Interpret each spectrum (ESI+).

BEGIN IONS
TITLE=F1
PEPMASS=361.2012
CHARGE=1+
93.0704 24 C7H9+
95.0861 26 C7H11+
107.0860 38 C8H11+
109.0653 23 C7H9O+
109.1019 23 C8H13+
119.0858 32 C9H11+
121.1013 30 C9H13+
133.1014 27 C10H13+
135.0808 31 C9H11O+
145.1016 26 C11H13+
149.0966 19 C10H13O+
157.1014 25 C12H13+
159.1171 26 C12H15+
171.1173 30 C13H15+
173.1333 24 C13H17+
185.0968 19 C13H13O+
187.1123 21 C13H15O+
197.1323 23 C15H17+
199.1121 21 C14H15O+
201.1283 19 C14H17O+
213.1279 19 C15H17O+
223.1485 22 C17H19+
227.1436 20 C16H19O+
241.1229 21 C16H17O2+
255.1746 25 C18H23O+
269.1538 19 C18H21O2+ (C3H8O3 lost)
283.1694 40 C19H23O2+ (C2H6O3 lost)
297.1860 26 C20H25O2+ (CH2O2 + H2O lost)
301.1434 21 C18H21O4+ (C3H8O lost)
301.1799 24 C19H25O3+ (C2H4O2 lost)
315.1961 39 C20H27O3+ (CH2O2 lost)
325.2161 19
329.1736 34
343.1902 44 C21H27O4+ (H2O lost)
343.2292 26
361.2007 100 C21H29O5+ (precursor)
END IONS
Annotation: Composition C21H29O5+; not identified further. Confidence 1.00. Observed at 9.7 min.

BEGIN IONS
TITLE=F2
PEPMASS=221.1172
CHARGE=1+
81.0705 7 C6H9+
85.0290 100 C4H5O2+
91.0546 14 C7H7+
93.0701 6 C7H9+
95.0858 10 C7H11+
105.0701 11 C8H9+
107.0857 8 C8H11+
109.0650 7 C7H9O+
109.1012 8 C8H13+
119.0855 25 C9H11+
121.1011 12 C9H13+
123.0804 7 C8H11O+ (C5H6O2 lost)
129.0694 13 C10H9+ (C3H8O3 lost)
133.0651 10 C9H9O+ (C4H8O2 lost)
133.1013 50 C10H13+ (C3H4O3 lost)
137.0600 19 C8H9O2+ (C5H8O lost)
137.0957 7 C9H13O+ (C4H4O2 lost)
147.0804 6 C10H11O+ (C3H6O2 lost)
147.1171 18 C11H15+ (C2H2O3 lost)
151.0748 11
151.1112 7
157.1014 32 C12H13+ (CH2O2 + H2O lost)
160.0880 7
161.0963 39 C11H13O+ (C2H4O2 lost)
161.1324 49
165.0553 16 C9H9O3+ (C4H8 lost)
165.0911 7 C10H13O2+ (C3H4O lost)
175.1119 90 C12H15O+ (CH2O2 lost)
175.1474 12
179.1059 8
179.1418 9
185.0965 8 C13H13O+ (2 H2O lost)
193.1220 21 C12H17O2+ (CO lost)
203.1070 21 C13H15O2+ (H2O lost)
203.1417 7
221.1168 85 C13H17O3+ (precursor)
END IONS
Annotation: Composition C13H17O3+; not identified further. Confidence 1.00. Observed at 9.6 min.

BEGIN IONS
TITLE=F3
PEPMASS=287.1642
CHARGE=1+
95.0860 9 C7H11+
119.0858 11 C9H11+
121.1014 8 C9H13+
131.0856 8 C10H11+
143.0858 9 C11H11+
145.1014 10 C11H13+
149.0963 8 C10H13O+
157.1010 15 C12H13+
159.0808 11 C11H11O+
159.1168 9 C12H15+
169.1017 8 C13H13+
171.1167 16 C13H15+
175.0758 9 C11H11O2+
183.1168 13 C14H15+
185.0964 12 C13H13O+
185.1332 16 C14H17+
189.0911 11 C12H13O2+ (C6H10O lost)
199.1122 14 C14H15O+ (C4H8O2 lost)
199.1480 15 C15H19+ (C3H4O3 lost)
201.1278 12 C14H17O+ (C4H6O2 lost)
209.1326 14 C16H17+ (C2H6O3 lost)
213.0906 10
213.1282 14 C15H17O+ (C3H6O2 lost)
213.1640 10 C16H21+ (C2H2O3 lost)
223.1479 16 C17H19+ (CH2O2 + H2O lost)
227.1067 19 C15H15O2+ (C3H8O lost)
227.1430 26 C16H19O+ (C2H4O2 lost)
241.1222 9 C16H17O2+ (C2H6O lost)
241.1584 36
245.1541 13 C16H21O2+ (C2H2O lost)
251.1431 9 C18H19O+ (2 H2O lost)
259.1694 8 C17H23O2+ (CO lost)
269.1179 10
269.1536 43 C18H21O2+ (H2O lost)
269.1899 11
287.1643 100 C18H23O3+ (precursor)
END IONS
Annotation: Composition C18H23O3+; not identified further. Confidence 1.00. Observed at 9.6 min.

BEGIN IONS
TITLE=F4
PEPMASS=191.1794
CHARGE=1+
81.0703 13 C6H9+
83.0861 12 C6H11+
91.0549 27 C7H7+
93.0706 26 C7H9+ (C7H14 lost)
95.0864 10 C7H11+ (C7H12 lost)
105.0703 17 C8H9+ (C6H14 lost)
107.0859 68 C8H11+ (C6H12 lost)
108.9047 17
109.1016 17 C8H13+ (C6H10 lost)
117.0701 17
119.0859 29 C9H11+ (C5H12 lost)
121.0651 12
121.1017 46 C9H13+ (C5H10 lost)
131.0860 36
133.1019 18 C10H13+ (C4H10 lost)
135.0807 25
135.1168 100 C10H15+ (C4H8 lost)
145.1013 48
149.0962 45
149.1325 20 C11H17+ (C3H6 lost)
163.0752 14
163.1121 23
173.0965 21
173.1331 26
191.1801 25 C14H23+ (precursor)
END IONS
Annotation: Composition C14H23+; not identified further. Confidence 0.98. Observed at 9.7 min.

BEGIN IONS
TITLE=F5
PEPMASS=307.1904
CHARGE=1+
93.0705 9 C7H9+
95.0861 8 C7H11+
107.0861 10 C8H11+
109.0647 9 C7H9O+
109.1014 9 C8H13+
119.0860 9 C9H11+
121.1014 27 C9H13+
123.0803 11 C8H11O+
127.0757 13 C7H11O2+
131.0858 10 C10H11+
133.1011 13 C10H13+
145.1012 11 C11H13+
149.0599 14 C9H9O2+
151.0755 9 C9H11O2+
159.1170 14 C12H15+
167.0704 100 C9H11O3+
169.0862 9 C9H13O3+
171.1165 8 C13H15+
173.1322 10 C13H17+
185.1328 10 C14H17+
187.1122 12 C13H15O+
187.1476 11
189.1273 23 C13H17O+
203.1431 9 C14H19O+
205.1225 10 C13H17O2+
215.1432 8 C15H19O+ (C3H8O3 lost)
222.0549 10
229.1584 11
243.1737 18
247.1338 8 C15H19O3+ (C3H8O lost)
247.1695 15 C16H23O2+ (C2H4O2 lost)
261.1848 26 C17H25O2+ (CH2O2 lost)
268.0600 10
271.1696 20 C18H23O2+ (2 H2O lost)
289.1794 71
307.1908 33 C18H27O4+ (precursor)
END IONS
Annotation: Composition C18H27O4+; not identified further. Confidence 1.00. Observed at 9.6 min.

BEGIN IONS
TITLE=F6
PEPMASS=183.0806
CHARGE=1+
90.9482 2
95.0496 6 C6H7O+ (C7H4 lost)
105.0339 100 C7H5O+ benzoyl
113.9640 30
131.9745 8
141.9590 5
159.9689 4
183.0805 21 C13H11O+ (precursor)
END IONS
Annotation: Best structure, with high confidence: Benzophenone, O=C(c1ccccc1)c1ccccc1 (C13H10O, [M+H]+). Class: Benzene and substituted derivatives. Confidence 0.94. Observed at 9.6 min.
Chance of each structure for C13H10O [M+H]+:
- 94% Benzophenone, O=C(c1ccccc1)c1ccccc1
- 6% something else

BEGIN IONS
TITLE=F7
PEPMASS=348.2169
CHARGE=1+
83.0496 4 C5H7O+
93.0704 2 C7H9+
95.0860 3 C7H11+
97.0652 4 C6H9O+
101.0603 6 C5H9O2+
107.0861 2 C8H11+
111.0445 21 C6H7O2+
115.0757 9 C6H11O2+
129.0549 13 C6H9O3+
133.1014 2 C10H13+
135.1169 6 C10H15+
143.0703 13 C7H11O3+
147.0651 4 C6H11O4+
153.1277 9 C10H17O+
161.0811 11 C7H13O4+
171.1383 2 C10H19O2+
183.1169 3 C14H15+
185.1538 5 C11H21O2+
190.1221 4
197.1330 3 C15H17+
219.1751 5 C15H23O+
220.1333 9 C13H18NO2+
225.1273 3
267.1742 11 C19H23O+ (CH7NO3 lost)
271.1701 4 C18H23O2+ (C2H7NO2 lost)
281.1764 3 C16H25O4+ (C4H5N lost)
285.1490 2 C18H21O3+ (C2H9NO lost)
285.1855 12 C19H25O2+ (CH5NO2 lost)
288.1951 5
312.1967 3 C20H26NO2+ (2 H2O lost)
313.1777 13
320.2220 6 C19H30NO3+ (CO lost)
330.2082 6 C20H28NO3+ (H2O lost)
331.1534 2
331.1877 18
348.2175 100 C20H30NO4+ (precursor)
END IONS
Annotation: Composition C20H30NO4+; not identified further. Confidence 0.99. Observed at 9.7 min.

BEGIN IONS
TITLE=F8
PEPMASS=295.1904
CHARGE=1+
83.0497 3
83.0861 10 C6H11+
85.0290 76 C4H5O2+
101.0237 34 C4H5O3+
119.0857 4
121.1013 7 C9H13+
133.1012 11 C10H13+
137.0597 7 C8H9O2+
137.0961 4
139.1117 23 C9H15O+
147.1167 3
161.0960 11 C11H13O+
165.0546 11 C9H9O3+
175.1117 32 C12H15O+
179.1066 8 C11H15O2+
193.1223 29 C12H17O2+
195.1743 5 C13H23O+
203.1066 13
221.1171 100 C13H17O3+ (C4H10O lost)
239.1276 21 C13H19O4+ (C4H8 lost)
249.1848 5 C16H25O2+ (CH2O2 lost)
277.1795 3
295.1902 22 C17H27O4+ (precursor)
END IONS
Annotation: C17H27O4+; most likely C17H26O4 as [M+H]+. No structure assigned. Confidence 0.87. Observed at 9.6 min.

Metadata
Source given for the study: environmental samples
Mass spectrometer: Q Exactive
Preparation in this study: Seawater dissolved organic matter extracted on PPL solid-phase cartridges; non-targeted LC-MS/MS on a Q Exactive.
Extract: PPL solid-phase extraction
Material: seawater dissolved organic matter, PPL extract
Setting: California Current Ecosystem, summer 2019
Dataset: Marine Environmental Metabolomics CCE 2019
